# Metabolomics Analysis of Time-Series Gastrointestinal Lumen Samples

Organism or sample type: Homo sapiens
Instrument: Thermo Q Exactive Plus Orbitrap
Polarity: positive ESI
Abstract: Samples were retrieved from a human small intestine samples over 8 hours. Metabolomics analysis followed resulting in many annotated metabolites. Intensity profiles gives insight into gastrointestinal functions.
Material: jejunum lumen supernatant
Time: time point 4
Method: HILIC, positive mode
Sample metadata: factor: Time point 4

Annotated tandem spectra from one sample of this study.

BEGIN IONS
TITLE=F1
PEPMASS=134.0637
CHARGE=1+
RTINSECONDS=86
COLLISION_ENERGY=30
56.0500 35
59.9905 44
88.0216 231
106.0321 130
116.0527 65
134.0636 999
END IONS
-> Likely formula C5H11NOS ([M+H]+, ion C5H12NOS+).
Peaks: 134.0636 C5H12NOS+ precursor; 116.0527 C5H10NS+ (H2O lost); 106.0321 C3H8NOS+ (C2H4 lost); 88.0216 C3H6NS+ (C2H6O lost); 59.9905 CH2NS+ (C4H10O lost); 56.0500 C3H6N+ (C2H6OS lost)

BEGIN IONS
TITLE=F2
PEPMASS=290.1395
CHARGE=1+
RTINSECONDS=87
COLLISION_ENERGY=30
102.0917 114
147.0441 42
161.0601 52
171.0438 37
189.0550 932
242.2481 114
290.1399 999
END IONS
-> The ion is C16H20NO4+.
Peaks: 290.1399 C16H20NO4+ precursor; 189.0550 C11H9O3+; 171.0438 C11H7O2+; 161.0601 C10H9O2+; 147.0441 C9H7O2+; 102.0917 C5H12NO+

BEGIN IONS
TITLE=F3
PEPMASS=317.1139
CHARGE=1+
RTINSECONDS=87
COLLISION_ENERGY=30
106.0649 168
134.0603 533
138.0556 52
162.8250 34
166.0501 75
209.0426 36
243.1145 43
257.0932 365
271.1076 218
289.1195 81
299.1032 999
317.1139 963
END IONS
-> The ion is C16H17N2O5+.
Chance of each structure for C16H16N2O5 [M+H]+: COc1cc2c(cc1O)NC(=O)C1CC(C=CCO)=CN1C2=O (in silico), p=13%; other, p=87%
Peaks: 317.1139 C16H17N2O5+ precursor; 299.1032 C16H15N2O4+ (H2O lost); 289.1195 C15H17N2O4+ (CO lost); 271.1076 C15H15N2O3+ (CH2O2 lost); 257.0932 C14H13N2O3+ (C2H4O2 lost); 166.0501 C8H8NO3+; 138.0556 C7H8NO2+; 134.0603 C8H8NO+; 106.0649 C7H8N+

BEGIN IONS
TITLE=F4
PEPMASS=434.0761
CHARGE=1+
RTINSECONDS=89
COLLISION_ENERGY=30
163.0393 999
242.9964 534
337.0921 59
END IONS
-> The ion is C16H20NO11S+.
Peaks: 337.0921 C16H17O8+ (H3NO3S lost); 242.9964 C9H7O6S+; 163.0393 C9H7O3+

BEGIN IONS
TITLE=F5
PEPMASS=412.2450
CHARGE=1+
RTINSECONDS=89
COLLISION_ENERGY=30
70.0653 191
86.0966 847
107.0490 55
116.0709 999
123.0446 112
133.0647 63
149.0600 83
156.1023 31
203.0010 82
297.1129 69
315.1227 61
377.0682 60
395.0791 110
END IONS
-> Likely formula C20H33N3O6 ([M+H]+, ion C20H34N3O6+). Class: Carboxylic acids and derivatives.
Peaks: 149.0600 C9H9O2+; 133.0647 C9H9O+; 123.0446 C7H7O2+; 116.0709 C5H10NO2+; 107.0490 C7H7O+; 86.0966 C5H12N+; 70.0653 C4H8N+

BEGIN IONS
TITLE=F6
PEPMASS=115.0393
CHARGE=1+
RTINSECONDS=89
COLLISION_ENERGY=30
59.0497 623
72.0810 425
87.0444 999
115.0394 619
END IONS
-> The ion is C5H7O3+.
Chance of each structure for C5H6O3 [M+H]+: CC1=C(O)C(=O)CO1, p=14%; other, p=86%
Peaks: 115.0394 C5H7O3+ precursor; 87.0444 C4H7O2+ (CO lost); 59.0497 C3H7O+ (C2O2 lost)

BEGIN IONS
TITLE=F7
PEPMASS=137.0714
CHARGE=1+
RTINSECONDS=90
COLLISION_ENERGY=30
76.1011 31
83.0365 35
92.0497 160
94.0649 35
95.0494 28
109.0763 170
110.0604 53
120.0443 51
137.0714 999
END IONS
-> The ion is C7H9N2O+.
Peaks: 137.0714 C7H9N2O+ precursor; 120.0443 C7H6NO+ (NH3 lost); 110.0604 C6H8NO+ (HCN lost); 109.0763 C6H9N2+ (CO lost); 95.0494 C6H7O+ (CH2N2 lost); 94.0649 C6H8N+ (HNCO lost); 92.0497 C6H6N+ (CH3NO lost)

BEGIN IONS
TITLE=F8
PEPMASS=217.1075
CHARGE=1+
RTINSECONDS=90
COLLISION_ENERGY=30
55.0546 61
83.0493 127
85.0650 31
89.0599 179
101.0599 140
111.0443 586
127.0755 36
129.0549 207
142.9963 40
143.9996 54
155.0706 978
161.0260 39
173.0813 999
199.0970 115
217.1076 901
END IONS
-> The ion is C10H17O5+.
Peaks: 217.1076 C10H17O5+ precursor; 199.0970 C10H15O4+ (H2O lost); 173.0813 C8H13O4+ (C2H4O lost); 155.0706 C8H11O3+ (C2H6O2 lost); 129.0549 C6H9O3+ (C4H8O2 lost); 111.0443 C6H7O2+; 101.0599 C5H9O2+; 89.0599 C4H9O2+; 83.0493 C5H7O+; 55.0546 C4H7+
